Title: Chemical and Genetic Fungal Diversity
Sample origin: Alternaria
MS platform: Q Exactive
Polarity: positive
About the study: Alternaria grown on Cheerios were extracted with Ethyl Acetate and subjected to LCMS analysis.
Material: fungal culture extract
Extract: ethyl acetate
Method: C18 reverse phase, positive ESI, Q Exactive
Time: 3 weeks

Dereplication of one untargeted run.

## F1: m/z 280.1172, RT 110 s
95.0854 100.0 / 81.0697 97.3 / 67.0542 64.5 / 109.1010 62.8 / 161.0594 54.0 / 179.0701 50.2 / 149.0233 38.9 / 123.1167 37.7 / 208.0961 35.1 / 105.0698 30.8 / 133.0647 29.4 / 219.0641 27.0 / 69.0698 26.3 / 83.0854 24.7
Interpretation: Tentative composition C14H18NO5+. Estimated probability 0.64.
Fragment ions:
m/z 67.0542 C5H7+
m/z 69.0698 C5H9+
m/z 81.0697 C6H9+ (C8H9NO5 lost)
m/z 83.0854 C6H11+ (C8H7NO5 lost)
m/z 95.0854 C7H11+ (C7H7NO5 lost)
m/z 105.0698 C8H9+ (C6H9NO5 lost)
m/z 109.1010 C8H13+ (C6H5NO5 lost)
m/z 123.1167 C9H15+ (C5H3NO5 lost)
m/z 133.0647 C9H9O+ (C5H9NO4 lost)
m/z 149.0233 C8H5O3+ (C6H13NO2 lost)
m/z 161.0594 C10H9O2+ (C4H9NO3 lost)
m/z 179.0701 C10H11O3+ (C4H7NO2 lost)
m/z 208.0961 C11H14NO3+ (C3H4O2 lost)
m/z 219.0641 C12H11O4+ (C2H7NO lost)
Structure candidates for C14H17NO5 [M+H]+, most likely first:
C=C1C(O)C2(C(=O)N1OC)C(=CCC)C=CC(=O)C2O 0.21
something else 0.79

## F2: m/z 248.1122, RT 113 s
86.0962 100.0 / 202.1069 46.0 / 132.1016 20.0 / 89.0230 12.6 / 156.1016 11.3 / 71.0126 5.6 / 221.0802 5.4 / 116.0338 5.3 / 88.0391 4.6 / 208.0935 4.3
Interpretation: Likely formula C10H17NO6 ([M+H]+, ion C10H18NO6+). Estimated probability 0.96.
Fragment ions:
m/z 71.0126 C3H3O2+ (C7H15NO4 lost)
m/z 86.0962 C5H12N+ (C5H6O6 lost)
m/z 88.0391 C3H6NO2+ (C7H12O4 lost)
m/z 89.0230 C3H5O3+ (C7H13NO3 lost)
m/z 116.0338 C4H6NO3+ (C6H12O3 lost)
m/z 132.1016 C6H14NO2+ (C4H4O4 lost)
m/z 156.1016 C8H14NO2+ (C2H4O4 lost)
m/z 202.1069 C9H16NO4+ (CH2O2 lost)
Structure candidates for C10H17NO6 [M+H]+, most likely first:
CCC(C)C(NC(=O)CC(O)C(=O)O)C(=O)O 0.37
something else 0.63

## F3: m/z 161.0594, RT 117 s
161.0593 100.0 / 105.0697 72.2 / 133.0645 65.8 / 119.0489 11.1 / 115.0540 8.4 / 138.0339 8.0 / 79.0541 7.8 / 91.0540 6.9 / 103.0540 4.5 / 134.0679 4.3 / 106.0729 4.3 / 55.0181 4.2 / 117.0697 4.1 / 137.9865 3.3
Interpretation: The ion is C10H9O2+. Estimated probability 1.00.
Fragment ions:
m/z 55.0181 C3H3O+ (C7H6O lost)
m/z 79.0541 C6H7+ (C4H2O2 lost)
m/z 91.0540 C7H7+ (C3H2O2 lost)
m/z 103.0540 C8H7+ (C2H2O2 lost)
m/z 105.0697 C8H9+ (C2O2 lost)
m/z 115.0540 C9H7+ (CH2O2 lost)
m/z 117.0697 C9H9+ (CO2 lost)
m/z 119.0489 C8H7O+ (C2H2O lost)
m/z 133.0645 C9H9O+ (CO lost)
m/z 161.0593 precursor

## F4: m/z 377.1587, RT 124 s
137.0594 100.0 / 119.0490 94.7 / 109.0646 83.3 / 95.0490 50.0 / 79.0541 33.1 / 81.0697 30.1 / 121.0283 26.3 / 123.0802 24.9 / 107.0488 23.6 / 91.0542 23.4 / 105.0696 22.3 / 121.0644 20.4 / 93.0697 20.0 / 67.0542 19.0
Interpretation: The ion is C20H25O7+. Estimated probability 0.99.
Fragment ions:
m/z 67.0542 C5H7+
m/z 79.0541 C6H7+
m/z 81.0697 C6H9+
m/z 91.0542 C7H7+
m/z 93.0697 C7H9+
m/z 95.0490 C6H7O+
m/z 105.0696 C8H9+
m/z 107.0488 C7H7O+
m/z 109.0646 C7H9O+
m/z 119.0490 C8H7O+
m/z 121.0283 C7H5O2+
m/z 121.0644 C8H9O+
m/z 123.0802 C8H11O+
m/z 137.0594 C8H9O2+

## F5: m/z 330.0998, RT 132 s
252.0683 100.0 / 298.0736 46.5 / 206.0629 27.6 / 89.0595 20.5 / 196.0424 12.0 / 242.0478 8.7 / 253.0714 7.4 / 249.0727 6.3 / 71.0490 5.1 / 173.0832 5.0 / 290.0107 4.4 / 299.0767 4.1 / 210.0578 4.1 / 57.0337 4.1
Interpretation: Likely formula C14H19NO6S ([M+H]+, ion C14H20NO6S+). Estimated probability 0.97.
Fragment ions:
m/z 57.0337 C3H5O+
m/z 71.0490 C4H7O+
m/z 89.0595 C4H9O2+
m/z 196.0424 C9H10NO2S+ (C5H10O4 lost)
m/z 206.0629 C11H12NOS+ (C3H8O5 lost)
m/z 210.0578 C10H12NO2S+ (C4H8O4 lost)
m/z 242.0478 C10H12NO4S+ (C4H8O2 lost)
m/z 252.0683 C12H14NO3S+ (C2H6O3 lost)
m/z 298.0736 C13H16NO5S+ (CH4O lost)

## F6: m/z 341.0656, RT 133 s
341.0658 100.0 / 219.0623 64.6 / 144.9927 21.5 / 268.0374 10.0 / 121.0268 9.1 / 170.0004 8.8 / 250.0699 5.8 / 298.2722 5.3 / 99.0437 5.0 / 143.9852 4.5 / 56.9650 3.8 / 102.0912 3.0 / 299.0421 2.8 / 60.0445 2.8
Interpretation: Likely formula C13H18O7S ([M+Na]+, ion C13H18NaO7S+). Estimated probability 0.92.
Fragment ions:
m/z 99.0437 C5H7O2+
m/z 144.9927 C3H6NaO3S+ (C10H12O4 lost)
m/z 219.0623 C10H12NaO4+ (C3H6O3S lost)
m/z 268.0374 C10H13NaO5S+•
m/z 341.0658 precursor

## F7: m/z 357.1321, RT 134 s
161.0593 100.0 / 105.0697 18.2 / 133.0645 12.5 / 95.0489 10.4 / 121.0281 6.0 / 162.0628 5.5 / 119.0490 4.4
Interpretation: The ion is C20H21O6+. Estimated probability 1.00.
Fragment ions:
m/z 95.0489 C6H7O+
m/z 105.0697 C8H9+
m/z 119.0490 C8H7O+
m/z 121.0281 C7H5O2+
m/z 133.0645 C9H9O+
m/z 161.0593 C10H9O2+ (C10H12O4 lost)

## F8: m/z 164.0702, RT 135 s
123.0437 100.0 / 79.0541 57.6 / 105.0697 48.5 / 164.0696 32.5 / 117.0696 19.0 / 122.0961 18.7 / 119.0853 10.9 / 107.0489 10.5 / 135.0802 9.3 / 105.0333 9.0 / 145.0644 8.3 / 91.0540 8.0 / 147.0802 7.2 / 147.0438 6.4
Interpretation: The ion is C9H10NO2+. Estimated probability 0.97.
Fragment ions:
m/z 79.0541 C6H7+ (C3H3NO2 lost)
m/z 91.0540 C7H7+ (C2H3NO2 lost)
m/z 105.0333 C7H5O+ (C2H5NO lost)
m/z 105.0697 C8H9+ (CHNO2 lost)
m/z 107.0489 C7H7O+ (C2H3NO lost)
m/z 123.0437 C7H7O2+ (C2H3N lost)
m/z 147.0438 C9H7O2+ (NH3 lost)
m/z 164.0696 precursor

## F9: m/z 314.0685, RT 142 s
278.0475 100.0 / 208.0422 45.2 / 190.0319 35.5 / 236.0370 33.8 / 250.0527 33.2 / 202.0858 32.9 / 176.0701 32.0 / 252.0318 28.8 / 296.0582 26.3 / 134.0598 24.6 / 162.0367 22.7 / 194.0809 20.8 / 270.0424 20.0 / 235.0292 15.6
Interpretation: Likely formula C13H15NO6S ([M+H]+, ion C13H16NO6S+). Estimated probability 0.83.
Fragment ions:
m/z 134.0598 C8H8NO+ (C5H8O5S lost)
m/z 162.0367 C9H8NS+ (C4H8O6 lost)
m/z 176.0701 C10H10NO2+ (C3H6O4S lost)
m/z 190.0319 C10H8NOS+ (C3H8O5 lost)
m/z 194.0809 C10H12NO3+ (C3H4O3S lost)
m/z 202.0858 C12H12NO2+ (CH4O4S lost)
m/z 208.0422 C10H10NO2S+ (C3H6O4 lost)
m/z 235.0292 C11H9NO3S+•
m/z 236.0370 C11H10NO3S+ (C2H6O3 lost)
m/z 250.0527 C12H12NO3S+ (CH2O2 + H2O lost)
m/z 252.0318 C11H10NO4S+ (C2H6O2 lost)
m/z 270.0424 C11H12NO5S+ (C2H4O lost)
m/z 278.0475 C13H12NO4S+ (2 H2O lost)
m/z 296.0582 C13H14NO5S+ (H2O lost)

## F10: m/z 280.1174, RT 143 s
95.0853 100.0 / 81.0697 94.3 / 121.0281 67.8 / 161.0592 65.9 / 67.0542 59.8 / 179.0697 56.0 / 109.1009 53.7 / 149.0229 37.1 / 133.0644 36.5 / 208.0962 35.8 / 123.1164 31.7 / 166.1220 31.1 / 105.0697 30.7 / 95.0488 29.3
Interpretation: Likely formula C14H17NO5 ([M+H]+, ion C14H18NO5+). Estimated probability 0.74.
Fragment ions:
m/z 67.0542 C5H7+
m/z 81.0697 C6H9+ (C8H9NO5 lost)
m/z 95.0488 C6H7O+ (C8H11NO4 lost)
m/z 95.0853 C7H11+ (C7H7NO5 lost)
m/z 105.0697 C8H9+ (C6H9NO5 lost)
m/z 109.1009 C8H13+ (C6H5NO5 lost)
m/z 121.0281 C7H5O2+ (C7H13NO3 lost)
m/z 123.1164 C9H15+ (C5H3NO5 lost)
m/z 133.0644 C9H9O+ (C5H9NO4 lost)
m/z 149.0229 C8H5O3+ (C6H13NO2 lost)
m/z 161.0592 C10H9O2+ (C4H9NO3 lost)
m/z 166.1220 C10H16NO+ (C4H2O4 lost)
m/z 179.0697 C10H11O3+ (C4H7NO2 lost)
m/z 208.0962 C11H14NO3+ (C3H4O2 lost)
Structure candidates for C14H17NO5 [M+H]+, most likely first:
C=C1C(O)C2(C(=O)N1OC)C(=CCC)C=CC(=O)C2O 0.43
CCC=C1C=CC(=O)C(O)C12C(=O)N(OC)C1(C)OC21 0.07
something else 0.50

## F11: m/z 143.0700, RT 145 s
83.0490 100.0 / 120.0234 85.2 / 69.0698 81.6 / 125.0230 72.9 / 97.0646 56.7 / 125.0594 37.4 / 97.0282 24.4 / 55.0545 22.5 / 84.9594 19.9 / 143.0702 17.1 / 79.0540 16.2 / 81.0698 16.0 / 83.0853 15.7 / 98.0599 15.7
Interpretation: The ion is C7H11O3+. Estimated probability 0.99.
Fragment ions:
m/z 55.0545 C4H7+ (C3H4O3 lost)
m/z 69.0698 C5H9+ (C2H2O3 lost)
m/z 79.0540 C6H7+ (CH2O2 + H2O lost)
m/z 81.0698 C6H9+ (CH2O3 lost)
m/z 83.0490 C5H7O+ (C2H4O2 lost)
m/z 97.0282 C5H5O2+ (C2H6O lost)
m/z 97.0646 C6H9O+ (CH2O2 lost)
m/z 125.0594 C7H9O2+ (H2O lost)
m/z 143.0702 precursor

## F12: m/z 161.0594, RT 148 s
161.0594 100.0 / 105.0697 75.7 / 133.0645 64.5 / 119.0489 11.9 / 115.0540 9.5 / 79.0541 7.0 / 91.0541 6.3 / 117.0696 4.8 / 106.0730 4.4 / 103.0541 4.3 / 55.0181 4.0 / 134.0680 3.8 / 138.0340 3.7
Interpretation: The ion is C10H9O2+. Estimated probability 1.00.
Fragment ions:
m/z 55.0181 C3H3O+ (C7H6O lost)
m/z 79.0541 C6H7+ (C4H2O2 lost)
m/z 91.0541 C7H7+ (C3H2O2 lost)
m/z 103.0541 C8H7+ (C2H2O2 lost)
m/z 105.0697 C8H9+ (C2O2 lost)
m/z 115.0540 C9H7+ (CH2O2 lost)
m/z 117.0696 C9H9+ (CO2 lost)
m/z 119.0489 C8H7O+ (C2H2O lost)
m/z 133.0645 C9H9O+ (CO lost)
m/z 161.0594 precursor

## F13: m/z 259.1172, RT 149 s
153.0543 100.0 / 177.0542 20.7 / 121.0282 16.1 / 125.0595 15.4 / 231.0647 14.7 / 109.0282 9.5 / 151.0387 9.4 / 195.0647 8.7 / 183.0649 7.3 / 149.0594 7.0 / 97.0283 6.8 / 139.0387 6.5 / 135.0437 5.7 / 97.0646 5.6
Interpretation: Likely formula C12H18O6 ([M+H]+, ion C12H19O6+). Estimated probability 0.94.
Fragment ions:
m/z 97.0283 C5H5O2+ (C7H14O4 lost)
m/z 97.0646 C6H9O+ (C6H10O5 lost)
m/z 109.0282 C6H5O2+ (C6H14O4 lost)
m/z 121.0282 C7H5O2+ (C5H14O4 lost)
m/z 125.0595 C7H9O2+ (C5H10O4 lost)
m/z 135.0437 C8H7O2+ (C4H12O4 lost)
m/z 139.0387 C7H7O3+ (C5H12O3 lost)
m/z 149.0594 C9H9O2+ (C3H10O4 lost)
m/z 153.0543 C8H9O3+ (C4H10O3 lost)
m/z 177.0542 C10H9O3+ (C2H10O3 lost)
m/z 183.0649 C9H11O4+ (C3H8O2 lost)
m/z 195.0647 C10H11O4+ (C2H8O2 lost)
Structure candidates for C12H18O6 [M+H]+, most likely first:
COC(=O)C1=COC(C)C2C1C(O)C(O)C2(C)O 0.08
COC(=O)C1=COC(O)C2C(C)OC(OC)CC12 (in silico) 0.06
Murranolide A, COC(CC1(OC)C=CC(=O)O1)C1OC1C(C)O 0.04
something else 0.82

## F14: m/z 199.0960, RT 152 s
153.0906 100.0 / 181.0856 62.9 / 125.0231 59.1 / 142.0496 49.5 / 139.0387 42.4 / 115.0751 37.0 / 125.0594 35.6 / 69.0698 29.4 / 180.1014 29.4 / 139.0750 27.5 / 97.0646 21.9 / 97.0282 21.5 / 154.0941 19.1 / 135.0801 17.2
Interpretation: Likely formula C10H14O4 ([M+H]+, ion C10H15O4+). Estimated probability 0.96.
Fragment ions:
m/z 69.0698 C5H9+ (C5H6O4 lost)
m/z 97.0282 C5H5O2+ (C5H10O2 lost)
m/z 97.0646 C6H9O+ (C4H6O3 lost)
m/z 115.0751 C6H11O2+ (C4H4O2 lost)
m/z 125.0231 C6H5O3+ (C4H10O lost)
m/z 125.0594 C7H9O2+ (C3H6O2 lost)
m/z 135.0801 C9H11O+ (CH2O2 + H2O lost)
m/z 139.0387 C7H7O3+ (C3H8O lost)
m/z 139.0750 C8H11O2+ (C2H4O2 lost)
m/z 153.0906 C9H13O2+ (CH2O2 lost)
m/z 181.0856 C10H13O3+ (H2O lost)

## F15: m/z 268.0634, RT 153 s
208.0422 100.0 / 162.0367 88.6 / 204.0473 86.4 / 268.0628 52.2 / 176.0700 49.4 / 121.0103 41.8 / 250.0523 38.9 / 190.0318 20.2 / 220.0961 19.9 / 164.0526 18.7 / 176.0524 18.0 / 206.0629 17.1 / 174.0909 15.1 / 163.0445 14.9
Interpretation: The ion is C12H14NO4S+. Estimated probability 0.97.
Fragment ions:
m/z 121.0103 C7H5S+ (C5H9NO4 lost)
m/z 162.0367 C9H8NS+ (C3H6O4 lost)
m/z 163.0445 C9H9NS+•
m/z 164.0526 C9H10NS+ (C3H4O4 lost)
m/z 174.0909 C11H12NO+ (CH2O3S lost)
m/z 176.0524 C10H10NS+ (C2H4O4 lost)
m/z 176.0700 C10H10NO2+ (C2H4O2S lost)
m/z 190.0318 C10H8NOS+ (C2H6O3 lost)
m/z 204.0473 C11H10NOS+ (CH2O2 + H2O lost)
m/z 206.0629 C11H12NOS+ (CH2O3 lost)
m/z 208.0422 C10H10NO2S+ (C2H4O2 lost)
m/z 220.0961 C12H14NO3+ (OS lost)
m/z 250.0523 C12H12NO3S+ (H2O lost)
m/z 268.0628 precursor

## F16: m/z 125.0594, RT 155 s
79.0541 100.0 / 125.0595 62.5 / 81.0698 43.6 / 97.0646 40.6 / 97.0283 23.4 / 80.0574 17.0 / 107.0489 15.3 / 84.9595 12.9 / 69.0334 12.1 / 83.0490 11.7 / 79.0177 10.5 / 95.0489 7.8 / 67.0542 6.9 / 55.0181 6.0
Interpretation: The ion is C7H9O2+. Estimated probability 1.00.
Fragment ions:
m/z 55.0181 C3H3O+ (C4H6O lost)
m/z 67.0542 C5H7+ (C2H2O2 lost)
m/z 69.0334 C4H5O+ (C3H4O lost)
m/z 79.0177 C5H3O+ (C2H6O lost)
m/z 79.0541 C6H7+ (CH2O2 lost)
m/z 81.0698 C6H9+ (CO2 lost)
m/z 83.0490 C5H7O+ (C2H2O lost)
m/z 95.0489 C6H7O+ (CH2O lost)
m/z 97.0283 C5H5O2+ (C2H4 lost)
m/z 97.0646 C6H9O+ (CO lost)
m/z 107.0489 C7H7O+ (H2O lost)
m/z 125.0595 precursor

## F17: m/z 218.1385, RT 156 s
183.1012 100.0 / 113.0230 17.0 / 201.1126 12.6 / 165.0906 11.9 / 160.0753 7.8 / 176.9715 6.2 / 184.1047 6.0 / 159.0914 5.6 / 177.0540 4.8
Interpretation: Likely formula C10H16O4 ([M+NH4]+, ion C10H20NO4+). Estimated probability 0.99.
Fragment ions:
m/z 113.0230 C5H5O3+ (C5H15NO lost)
m/z 165.0906 C10H13O2+ (2 H2O + NH3 lost)
m/z 183.1012 C10H15O3+ (H2O + NH3 lost)
m/z 201.1126 C10H17O4+ (NH3 lost)

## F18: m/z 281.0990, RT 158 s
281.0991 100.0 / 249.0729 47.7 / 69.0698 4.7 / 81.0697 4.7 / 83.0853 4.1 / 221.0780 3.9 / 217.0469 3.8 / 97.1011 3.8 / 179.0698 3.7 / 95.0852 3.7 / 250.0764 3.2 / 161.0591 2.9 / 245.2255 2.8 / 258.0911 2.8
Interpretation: Likely formula C12H18O6 ([M+Na]+, ion C12H18NaO6+). Estimated probability 0.91.
Fragment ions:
m/z 69.0698 C5H9+
m/z 81.0697 C6H9+
m/z 83.0853 C6H11+ (C6H7NaO6 lost)
m/z 95.0852 C7H11+ (C5H7NaO6 lost)
m/z 97.1011 C7H13+ (C5H5NaO6 lost)
m/z 161.0591 C10H9O2+ (C2H9NaO4 lost)
m/z 179.0698 C10H11O3+ (C2H7NaO3 lost)
m/z 221.0780 C10H14NaO4+ (C2H4O2 lost)
m/z 249.0729 C11H14NaO5+ (CH4O lost)
m/z 281.0991 precursor

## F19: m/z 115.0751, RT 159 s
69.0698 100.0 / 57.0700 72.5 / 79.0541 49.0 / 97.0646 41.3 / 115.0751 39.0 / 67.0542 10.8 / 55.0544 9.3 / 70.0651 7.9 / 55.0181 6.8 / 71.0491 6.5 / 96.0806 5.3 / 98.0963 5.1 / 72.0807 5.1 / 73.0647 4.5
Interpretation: The ion is C6H11O2+. Class: Lactones. Estimated probability 1.00.
Fragment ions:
m/z 55.0181 C3H3O+ (C3H8O lost)
m/z 55.0544 C4H7+ (C2H4O2 lost)
m/z 57.0700 C4H9+ (C2H2O2 lost)
m/z 67.0542 C5H7+ (CH4O2 lost)
m/z 69.0698 C5H9+ (CH2O2 lost)
m/z 71.0491 C4H7O+ (C2H4O lost)
m/z 73.0647 C4H9O+ (C2H2O lost)
m/z 79.0541 C6H7+ (2 H2O lost)
m/z 97.0646 C6H9O+ (H2O lost)
m/z 115.0751 precursor

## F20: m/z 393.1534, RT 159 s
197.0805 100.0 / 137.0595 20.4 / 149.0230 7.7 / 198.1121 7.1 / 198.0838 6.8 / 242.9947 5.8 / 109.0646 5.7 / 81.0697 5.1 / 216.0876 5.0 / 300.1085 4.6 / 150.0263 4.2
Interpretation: The ion is C20H25O8+. Estimated probability 0.99.
Fragment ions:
m/z 81.0697 C6H9+
m/z 109.0646 C7H9O+
m/z 137.0595 C8H9O2+
m/z 149.0230 C8H5O3+
m/z 197.0805 C10H13O4+ (C10H12O4 lost)

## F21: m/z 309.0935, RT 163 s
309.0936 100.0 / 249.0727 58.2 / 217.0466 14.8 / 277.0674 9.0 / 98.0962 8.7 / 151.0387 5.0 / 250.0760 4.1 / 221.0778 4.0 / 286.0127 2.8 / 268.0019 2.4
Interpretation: Likely formula C13H18O7 ([M+Na]+, ion C13H18NaO7+). Estimated probability 0.99.
Fragment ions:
m/z 151.0387 C8H7O3+ (C5H11NaO4 lost)
m/z 217.0466 C10H10NaO4+ (C3H8O3 lost)
m/z 221.0778 C10H14NaO4+ (C3H4O3 lost)
m/z 249.0727 C11H14NaO5+ (C2H4O2 lost)
m/z 277.0674 C12H14NaO6+ (CH4O lost)
m/z 309.0936 precursor

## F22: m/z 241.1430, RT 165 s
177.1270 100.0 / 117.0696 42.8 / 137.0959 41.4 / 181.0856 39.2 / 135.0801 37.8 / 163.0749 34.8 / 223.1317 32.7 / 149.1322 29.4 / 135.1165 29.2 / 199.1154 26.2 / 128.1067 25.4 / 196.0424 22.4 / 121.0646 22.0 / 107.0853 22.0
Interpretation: Likely formula C13H20O4 ([M+H]+, ion C13H21O4+). Estimated probability 0.91.
Fragment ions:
m/z 107.0853 C8H11+ (C5H10O4 lost)
m/z 117.0696 C9H9+ (C4H12O4 lost)
m/z 121.0646 C8H9O+ (C5H12O3 lost)
m/z 135.0801 C9H11O+ (C4H10O3 lost)
m/z 135.1165 C10H15+ (C3H6O4 lost)
m/z 137.0959 C9H13O+ (C4H8O3 lost)
m/z 149.1322 C11H17+ (C2H4O4 lost)
m/z 163.0749 C10H11O2+ (C3H10O2 lost)
m/z 177.1270 C12H17O+ (CH2O2 + H2O lost)
m/z 181.0856 C10H13O3+ (C3H8O lost)
m/z 223.1317 C13H19O3+ (H2O lost)

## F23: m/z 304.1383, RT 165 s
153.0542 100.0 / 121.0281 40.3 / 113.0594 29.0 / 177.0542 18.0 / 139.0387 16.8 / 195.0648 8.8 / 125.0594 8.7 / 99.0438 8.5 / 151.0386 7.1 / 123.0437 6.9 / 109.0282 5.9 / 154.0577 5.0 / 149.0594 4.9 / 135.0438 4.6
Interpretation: Likely formula C13H18O7 ([M+NH4]+, ion C13H22NO7+). Estimated probability 1.00.
Fragment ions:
m/z 99.0438 C5H7O2+
m/z 109.0282 C6H5O2+ (C7H17NO5 lost)
m/z 113.0594 C6H9O2+ (C7H13NO5 lost)
m/z 121.0281 C7H5O2+ (C6H17NO5 lost)
m/z 123.0437 C7H7O2+ (C6H15NO5 lost)
m/z 125.0594 C7H9O2+ (C6H13NO5 lost)
m/z 135.0438 C8H7O2+ (C5H15NO5 lost)
m/z 139.0387 C7H7O3+ (C6H15NO4 lost)
m/z 149.0594 C9H9O2+ (C4H13NO5 lost)
m/z 151.0386 C8H7O3+ (C5H15NO4 lost)
m/z 153.0542 C8H9O3+ (C5H13NO4 lost)
m/z 177.0542 C10H9O3+ (C3H13NO4 lost)
m/z 195.0648 C10H11O4+ (C3H11NO3 lost)

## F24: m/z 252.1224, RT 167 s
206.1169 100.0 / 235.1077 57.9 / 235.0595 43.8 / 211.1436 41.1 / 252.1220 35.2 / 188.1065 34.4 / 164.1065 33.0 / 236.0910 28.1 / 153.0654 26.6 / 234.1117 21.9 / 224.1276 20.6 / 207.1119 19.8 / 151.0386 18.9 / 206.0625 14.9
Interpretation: Likely formula C13H17NO4 ([M+H]+, ion C13H18NO4+). Estimated probability 0.97.
Fragment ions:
m/z 151.0386 C8H7O3+ (C5H11NO lost)
m/z 164.1065 C10H14NO+ (C3H4O3 lost)
m/z 188.1065 C12H14NO+ (CH2O2 + H2O lost)
m/z 206.1169 C12H16NO2+ (CH2O2 lost)
m/z 224.1276 C12H18NO3+ (CO lost)
m/z 234.1117 C13H16NO3+ (H2O lost)
m/z 236.0910 C12H14NO4+ (CH4 lost)
m/z 252.1220 precursor

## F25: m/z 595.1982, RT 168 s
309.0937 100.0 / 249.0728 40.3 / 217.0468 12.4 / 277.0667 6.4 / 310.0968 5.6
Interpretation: The ion is C26H36NaO14+. Estimated probability 0.99.
Fragment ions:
m/z 217.0468 C10H10NaO4+
m/z 249.0728 C11H14NaO5+
m/z 277.0667 C12H14NaO6+
m/z 309.0937 C13H18NaO7+

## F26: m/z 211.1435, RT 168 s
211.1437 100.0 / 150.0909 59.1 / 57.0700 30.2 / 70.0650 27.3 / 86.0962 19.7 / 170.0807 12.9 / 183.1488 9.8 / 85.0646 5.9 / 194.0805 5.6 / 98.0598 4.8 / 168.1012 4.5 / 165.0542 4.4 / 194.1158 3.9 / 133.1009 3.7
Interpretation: Likely formula C11H18N2O2 ([M+H]+, ion C11H19N2O2+). Class: Carboxylic acids and derivatives. Estimated probability 0.94.
Fragment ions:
m/z 57.0700 C4H9+ (C7H10N2O2 lost)
m/z 70.0650 C4H8N+ (C7H11NO2 lost)
m/z 85.0646 C5H9O+ (C6H10N2O lost)
m/z 86.0962 C5H12N+ (C6H7NO2 lost)
m/z 98.0598 C5H8NO+ (C6H11NO lost)
m/z 133.1009 C10H13+ (CH6N2O2 lost)
m/z 150.0909 C9H12NO+ (C2H7NO lost)
m/z 168.1012 C9H14NO2+ (C2H5N lost)
m/z 183.1488 C10H19N2O+ (CO lost)
m/z 211.1437 precursor
Structure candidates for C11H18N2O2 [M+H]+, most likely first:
Cyclo(proline-leucine), CC(C)CC1NC(=O)C2CCCN2C1=O 0.29
CC(C)CC1C(=O)NC2CCCN2C1=O 0.04
something else 0.67

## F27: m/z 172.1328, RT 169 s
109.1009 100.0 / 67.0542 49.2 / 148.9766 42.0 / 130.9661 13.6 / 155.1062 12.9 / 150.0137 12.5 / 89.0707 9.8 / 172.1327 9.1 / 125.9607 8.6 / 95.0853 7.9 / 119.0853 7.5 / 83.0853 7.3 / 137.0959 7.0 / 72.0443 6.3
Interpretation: Likely formula C9H14O2 ([M+NH4]+, ion C9H18NO2+). Estimated probability 0.93.
Fragment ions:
m/z 67.0542 C5H7+ (C4H11NO2 lost)
m/z 83.0853 C6H11+ (C3H7NO2 lost)
m/z 95.0853 C7H11+ (C2H7NO2 lost)
m/z 109.1009 C8H13+ (CH5NO2 lost)
m/z 119.0853 C9H11+ (2 H2O + NH3 lost)
m/z 137.0959 C9H13O+ (H2O + NH3 lost)
m/z 155.1062 C9H15O2+ (NH3 lost)
m/z 172.1327 precursor

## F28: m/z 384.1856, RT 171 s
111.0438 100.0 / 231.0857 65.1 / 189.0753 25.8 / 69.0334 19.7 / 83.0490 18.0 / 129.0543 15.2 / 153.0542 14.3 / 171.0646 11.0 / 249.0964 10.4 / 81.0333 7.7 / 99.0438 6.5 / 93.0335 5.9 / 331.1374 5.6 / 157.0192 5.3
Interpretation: Likely formula C15H26O10 ([M+NH4]+, ion C15H30NO10+). Estimated probability 0.98.
Fragment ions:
m/z 69.0334 C4H5O+
m/z 81.0333 C5H5O+
m/z 83.0490 C5H7O+
m/z 93.0335 C6H5O+
m/z 99.0438 C5H7O2+
m/z 111.0438 C6H7O2+
m/z 129.0543 C6H9O3+
m/z 153.0542 C8H9O3+
m/z 171.0646 C8H11O4+
m/z 189.0753 C8H13O5+ (C7H17NO5 lost)
m/z 249.0964 C10H17O7+ (C5H13NO3 lost)
m/z 331.1374 C15H23O8+ (2 H2O + NH3 lost)

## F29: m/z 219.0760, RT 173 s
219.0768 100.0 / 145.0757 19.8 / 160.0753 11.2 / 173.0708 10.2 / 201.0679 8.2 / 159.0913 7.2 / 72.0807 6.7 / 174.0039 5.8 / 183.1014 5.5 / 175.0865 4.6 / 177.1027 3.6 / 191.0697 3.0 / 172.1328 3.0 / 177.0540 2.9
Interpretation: Likely formula C11H10N2O3 ([M+H]+, ion C11H11N2O3+). Estimated probability 0.84.
Fragment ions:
m/z 145.0757 C9H9N2+ (C2H2O3 lost)
m/z 160.0753 C10H10NO+ (CHNO2 lost)
m/z 173.0708 C10H9N2O+ (CH2O2 lost)
m/z 175.0865 C10H11N2O+ (CO2 lost)
m/z 177.0540 C10H9O3+ (CH2N2 lost)
m/z 219.0768 precursor

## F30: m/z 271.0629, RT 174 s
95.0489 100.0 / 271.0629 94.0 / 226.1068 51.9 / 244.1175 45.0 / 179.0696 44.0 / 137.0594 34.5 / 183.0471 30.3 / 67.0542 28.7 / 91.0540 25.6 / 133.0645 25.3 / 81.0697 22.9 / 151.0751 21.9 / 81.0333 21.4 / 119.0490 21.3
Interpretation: The ion is C12H15O5S+. Estimated probability 0.96.
Fragment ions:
m/z 67.0542 C5H7+
m/z 81.0333 C5H5O+ (C7H10O4S lost)
m/z 81.0697 C6H9+ (C6H6O5S lost)
m/z 91.0540 C7H7+ (C5H8O5S lost)
m/z 95.0489 C6H7O+ (C6H8O4S lost)
m/z 119.0490 C8H7O+ (C4H8O4S lost)
m/z 133.0645 C9H9O+ (C3H6O4S lost)
m/z 137.0594 C8H9O2+ (C4H6O3S lost)
m/z 151.0751 C9H11O2+ (C3H4O3S lost)
m/z 179.0696 C10H11O3+ (C2H4O2S lost)
m/z 183.0471 C9H11O2S+ (C3H4O3 lost)
m/z 271.0629 precursor
